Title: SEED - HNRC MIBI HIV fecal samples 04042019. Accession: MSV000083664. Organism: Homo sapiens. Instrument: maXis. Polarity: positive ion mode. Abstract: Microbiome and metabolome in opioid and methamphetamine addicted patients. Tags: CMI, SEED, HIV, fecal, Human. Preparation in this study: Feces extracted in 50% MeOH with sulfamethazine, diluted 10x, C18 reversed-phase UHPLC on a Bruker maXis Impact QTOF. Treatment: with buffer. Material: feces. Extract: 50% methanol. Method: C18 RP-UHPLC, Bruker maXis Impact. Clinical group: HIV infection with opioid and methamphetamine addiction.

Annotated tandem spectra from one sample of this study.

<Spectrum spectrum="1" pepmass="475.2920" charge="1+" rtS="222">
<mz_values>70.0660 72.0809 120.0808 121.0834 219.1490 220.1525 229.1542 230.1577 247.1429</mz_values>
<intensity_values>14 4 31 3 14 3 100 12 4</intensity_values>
<ann>"C4H8N+" "C4H10N+" "C8H10N+" "" "C13H19N2O+" "" "C11H21N2O3+" "" ""</ann>
</Spectrum>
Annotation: Ion formula C25H39N4O5+; adduct and structure open.

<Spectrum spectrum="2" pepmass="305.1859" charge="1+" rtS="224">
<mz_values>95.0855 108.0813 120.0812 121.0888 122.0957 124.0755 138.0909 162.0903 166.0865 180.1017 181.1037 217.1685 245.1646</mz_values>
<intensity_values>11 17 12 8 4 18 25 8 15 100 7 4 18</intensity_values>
<ann>"C7H11+" "C7H10N+" "C8H10N+" "" "C8H12N+" "C7H10NO+" "C8H12NO+" "C10H12NO+" "C9H12NO2+" "C10H14NO2+" "" "" "C15H21N2O+"</ann>
</Spectrum>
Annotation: Ion formula C17H25N2O3+; adduct and structure open.

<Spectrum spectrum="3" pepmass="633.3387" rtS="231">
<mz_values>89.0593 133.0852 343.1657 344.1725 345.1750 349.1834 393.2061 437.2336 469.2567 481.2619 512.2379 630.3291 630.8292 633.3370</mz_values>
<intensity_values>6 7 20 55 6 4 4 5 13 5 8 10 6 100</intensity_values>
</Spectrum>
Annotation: No annotation.

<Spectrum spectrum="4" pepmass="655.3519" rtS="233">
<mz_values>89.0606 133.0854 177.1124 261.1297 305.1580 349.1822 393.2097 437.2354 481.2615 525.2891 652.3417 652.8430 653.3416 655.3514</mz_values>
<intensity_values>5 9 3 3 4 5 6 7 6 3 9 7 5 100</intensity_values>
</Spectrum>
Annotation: Unassigned.

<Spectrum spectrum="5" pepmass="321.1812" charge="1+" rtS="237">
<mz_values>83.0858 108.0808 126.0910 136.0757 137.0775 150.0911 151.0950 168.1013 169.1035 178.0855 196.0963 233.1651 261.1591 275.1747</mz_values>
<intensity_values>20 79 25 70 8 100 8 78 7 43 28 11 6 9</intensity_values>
<ann>"C6H11+" "C7H10N+" "C7H12NO+" "C8H10NO+" "" "C9H12NO+" "" "C9H14NO2+" "" "C10H12NO2+" "C10H14NO3+" "C14H21N2O+" "C15H21N2O2+" "C16H23N2O2+"</ann>
</Spectrum>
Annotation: Ion formula C17H25N2O4+; adduct and structure open.

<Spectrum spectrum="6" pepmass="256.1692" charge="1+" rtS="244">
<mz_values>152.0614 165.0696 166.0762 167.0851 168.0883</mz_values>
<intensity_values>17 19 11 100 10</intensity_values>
<ann>"C12H8+•" "" "" "C13H11+" ""</ann>
</Spectrum>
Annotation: Ion formula C17H22NO+; adduct and structure open.

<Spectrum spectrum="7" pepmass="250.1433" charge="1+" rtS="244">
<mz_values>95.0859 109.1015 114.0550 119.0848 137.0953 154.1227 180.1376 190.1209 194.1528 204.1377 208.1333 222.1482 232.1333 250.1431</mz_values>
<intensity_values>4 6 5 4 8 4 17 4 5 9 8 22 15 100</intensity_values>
<ann>"C7H11+" "C8H13+" "C5H8NO2+" "C9H11+" "C9H13O+" "C9H16NO+" "C11H18NO+" "" "C12H20NO+" "C13H18NO+" "C12H18NO2+" "C13H20NO2+" "C14H18NO2+" "C14H20NO3+ (precursor)"</ann>
</Spectrum>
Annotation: Ion formula C14H20NO3+; adduct and structure open.

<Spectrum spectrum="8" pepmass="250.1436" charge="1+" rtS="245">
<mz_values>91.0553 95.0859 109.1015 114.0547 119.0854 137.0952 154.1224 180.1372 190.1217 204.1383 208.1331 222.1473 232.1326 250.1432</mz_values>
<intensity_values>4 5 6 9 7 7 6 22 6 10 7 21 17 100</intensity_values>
<ann>"" "C7H11+" "C8H13+" "C5H8NO2+" "C9H11+" "C9H13O+" "C9H16NO+" "C11H18NO+" "C12H16NO+" "C13H18NO+" "C12H18NO2+" "" "C14H18NO2+" "C14H20NO3+ (precursor)"</ann>
</Spectrum>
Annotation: Ion formula C14H20NO3+; adduct and structure open.

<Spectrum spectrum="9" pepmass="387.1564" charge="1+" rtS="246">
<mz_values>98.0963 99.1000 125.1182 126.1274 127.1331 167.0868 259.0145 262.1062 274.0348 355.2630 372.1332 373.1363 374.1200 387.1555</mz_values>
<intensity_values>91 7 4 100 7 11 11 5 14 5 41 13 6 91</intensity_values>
<ann>"C6H12N+" "" "" "C8H16N+" "" "" "" "" "C14H12NOS2+" "" "C20H24N2OS2+•" "" "" "C21H27N2OS2+ (precursor)"</ann>
</Spectrum>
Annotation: C21H27N2OS2+; most likely C21H26N2OS2 as [M+H]+. No structure assigned.
Chance of each structure for C21H26N2OS2 [M+H]+: mesoridazine, CN1CCCCC1CCN1c2ccccc2Sc2ccc([S+](C)[O-])cc21 (30%) | CSc1ccc2c(c1)N(CCC1CCCCN1C)c1ccccc1[S+]2[O-] (21%) | CSc1ccc2c(c1)N(CCC1CCCCN1C)c1ccc(O)cc1S2 (19%) | CSC1C=CC2=C(C1=O)N(CCC1CCCCN1C)c1ccccc1S2 (9%) | other (21%)

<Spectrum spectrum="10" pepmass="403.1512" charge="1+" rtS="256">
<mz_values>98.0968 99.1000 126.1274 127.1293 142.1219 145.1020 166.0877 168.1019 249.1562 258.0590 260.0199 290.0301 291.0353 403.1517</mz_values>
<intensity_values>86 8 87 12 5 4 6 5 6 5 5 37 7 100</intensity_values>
<ann>"C6H12N+" "" "C8H16N+" "" "C8H16NO+" "" "" "C9H14NO2+" "" "C14H12NO2S+" "C13H10NOS2+" "C14H12NO2S2+" "" "C21H27N2O2S2+ (precursor)"</ann>
</Spectrum>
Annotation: C21H27N2O2S2+; most likely C21H26N2O2S2 as [M+H]+. No structure assigned. Class: Benzothiazines.
Chance of each structure for C21H26N2O2S2 [M+H]+: Sulforidazine, CN1CCCCC1CCN1c2ccccc2Sc2ccc(S(C)(=O)=O)cc21 (21%) | CN1CCCCC1CCN1c2ccccc2S(=O)c2ccc(S(C)=O)cc21 (5%) | other (74%)

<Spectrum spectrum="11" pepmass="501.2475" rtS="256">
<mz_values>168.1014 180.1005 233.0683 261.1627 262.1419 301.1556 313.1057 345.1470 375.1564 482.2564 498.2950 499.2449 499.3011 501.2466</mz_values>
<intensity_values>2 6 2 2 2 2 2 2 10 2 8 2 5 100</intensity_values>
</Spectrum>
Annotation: No confident match or formula.

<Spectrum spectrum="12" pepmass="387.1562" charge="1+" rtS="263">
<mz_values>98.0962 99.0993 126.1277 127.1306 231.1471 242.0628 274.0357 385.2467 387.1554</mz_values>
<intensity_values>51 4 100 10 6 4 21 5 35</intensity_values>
<ann>"C6H12N+" "" "C8H16N+" "" "" "" "C14H12NOS2+" "" "C21H27N2OS2+ (precursor)"</ann>
</Spectrum>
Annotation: C21H27N2OS2+; most likely C21H26N2OS2 as [M+H]+. No structure assigned. Class: Benzothiazines.
Chance of each structure for C21H26N2OS2 [M+H]+: mesoridazine, CN1CCCCC1CCN1c2ccccc2Sc2ccc([S+](C)[O-])cc21 (30%) | CSc1ccc2c(c1)N(CCC1CCCCN1C)c1ccccc1[S+]2[O-] (21%) | CSc1ccc2c(c1)N(CCC1CCCCN1C)c1ccc(O)cc1S2 (19%) | CSC1C=CC2=C(C1=O)N(CCC1CCCCN1C)c1ccccc1S2 (9%) | other (21%)

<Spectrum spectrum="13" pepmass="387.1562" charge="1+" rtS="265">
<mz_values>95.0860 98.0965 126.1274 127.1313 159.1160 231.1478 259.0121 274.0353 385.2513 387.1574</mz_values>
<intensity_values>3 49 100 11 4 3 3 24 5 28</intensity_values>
<ann>"" "C6H12N+" "C8H16N+" "" "" "" "" "C14H12NOS2+" "" "C21H27N2OS2+ (precursor)"</ann>
</Spectrum>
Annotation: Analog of Thioridazine (CSc1ccc2c(c1)N(CCC1CCCCN1C)c1ccccc1S2); mass difference +15.9949, +O. (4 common, 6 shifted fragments) So [M+H]+ of C21H26N2OS2. The link is tentative.

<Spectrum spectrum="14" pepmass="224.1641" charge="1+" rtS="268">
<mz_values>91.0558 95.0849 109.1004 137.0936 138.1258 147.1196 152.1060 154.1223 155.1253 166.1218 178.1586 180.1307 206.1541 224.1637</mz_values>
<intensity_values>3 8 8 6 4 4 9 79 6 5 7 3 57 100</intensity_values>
<ann>"" "C7H11+" "C8H13+" "" "" "" "C9H14NO+" "C9H16NO+" "" "C10H16NO+" "C12H20N+" "" "C13H20NO+" "C13H22NO2+ (precursor)"</ann>
</Spectrum>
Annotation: C13H22NO2+; most likely C13H21NO2 as [M+H]+. No structure assigned.

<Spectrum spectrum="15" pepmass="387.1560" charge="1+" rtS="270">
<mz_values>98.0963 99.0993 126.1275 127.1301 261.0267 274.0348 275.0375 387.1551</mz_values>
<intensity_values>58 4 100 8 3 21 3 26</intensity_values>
<ann>"C6H12N+" "" "C8H16N+" "" "" "C14H12NOS2+" "" "C21H27N2OS2+ (precursor)"</ann>
</Spectrum>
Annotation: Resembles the [M+H]+ spectrum of Thioridazine (CSc1ccc2c(c1)N(CCC1CCCCN1C)c1ccccc1S2, m/z 371.1610); the precursor differs by +O. 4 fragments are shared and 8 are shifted. Likely C21H26N2OS2, observed as [M+H]+. Likely change: an extra oxygen (hydroxylated or oxidized form).

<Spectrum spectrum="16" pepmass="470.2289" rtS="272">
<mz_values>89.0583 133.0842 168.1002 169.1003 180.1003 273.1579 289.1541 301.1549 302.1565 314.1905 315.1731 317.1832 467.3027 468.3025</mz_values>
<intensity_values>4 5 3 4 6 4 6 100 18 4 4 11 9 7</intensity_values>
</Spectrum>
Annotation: Unassigned.

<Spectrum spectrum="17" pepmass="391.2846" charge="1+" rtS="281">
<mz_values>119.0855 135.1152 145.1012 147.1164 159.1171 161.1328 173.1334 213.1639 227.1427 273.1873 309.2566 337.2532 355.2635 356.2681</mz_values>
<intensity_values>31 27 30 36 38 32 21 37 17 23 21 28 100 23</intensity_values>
<ann>"C9H11+" "" "C11H13+" "C11H15+" "C12H15+" "C12H17+" "" "C16H21+" "" "" "C23H33+" "C24H33O+" "C24H35O2+" ""</ann>
</Spectrum>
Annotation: C24H39O4+; most likely C24H38O4 as [M+H]+. No structure assigned.
Chance of each structure: CC(CCC(=O)O)C1CCC2C3CC(=O)C4CC(O)CCC4(C)C3CCC12C as [M+H]+ (16%) | 3beta,7beta-Dihydroxychol-5-en-24-oic Acid, CC(CCC(=O)O)C1CCC2C3C(O)C=C4CC(O)CCC4(C)C3CCC12C as [M+H]+ (6%) | Muricholic acid, CC(CCC(=O)O)C1CCC2C3C(O)C(O)C4CC(O)CCC4(C)C3CCC12C as [M+H-H2O]+ (4%) | 12alpha-hydroxy-3-oxo-5beta-cholan-24-oate, CC(CCC(=O)O)C1CCC2C3CCC4CC(=O)CCC4(C)C3CC(O)C12C as [M+H]+ (4%) | other (70%)

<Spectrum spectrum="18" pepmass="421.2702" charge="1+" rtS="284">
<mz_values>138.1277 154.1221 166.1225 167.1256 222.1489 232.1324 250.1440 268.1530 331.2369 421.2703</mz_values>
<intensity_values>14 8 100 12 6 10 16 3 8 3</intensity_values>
<ann>"C9H16N+" "C9H16NO+" "C10H16NO+" "" "C13H20NO2+" "C14H18NO2+" "C14H20NO3+" "" "C20H31N2O2+" "C23H37N2O5+ (precursor)"</ann>
</Spectrum>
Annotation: Ion formula C23H37N2O5+; adduct and structure open.

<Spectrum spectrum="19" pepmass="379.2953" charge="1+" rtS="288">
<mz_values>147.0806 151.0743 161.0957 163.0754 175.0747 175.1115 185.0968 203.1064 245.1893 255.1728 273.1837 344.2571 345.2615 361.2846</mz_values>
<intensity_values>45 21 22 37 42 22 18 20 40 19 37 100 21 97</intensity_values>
<ann>"C10H11O+" "C9H11O2+" "C11H13O+" "C10H11O2+" "C11H11O2+" "C12H15O+" "" "C13H15O2+" "C17H25O+" "" "" "C22H34NO2+" "" "C22H37N2O2+"</ann>
</Spectrum>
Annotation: Best ion formula, uncertain: C22H39N2O3+.

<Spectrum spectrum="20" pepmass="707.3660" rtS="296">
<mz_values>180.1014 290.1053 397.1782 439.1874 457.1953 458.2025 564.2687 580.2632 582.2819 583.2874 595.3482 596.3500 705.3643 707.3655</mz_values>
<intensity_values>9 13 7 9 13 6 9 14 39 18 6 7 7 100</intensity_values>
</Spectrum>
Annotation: No confident match or formula.
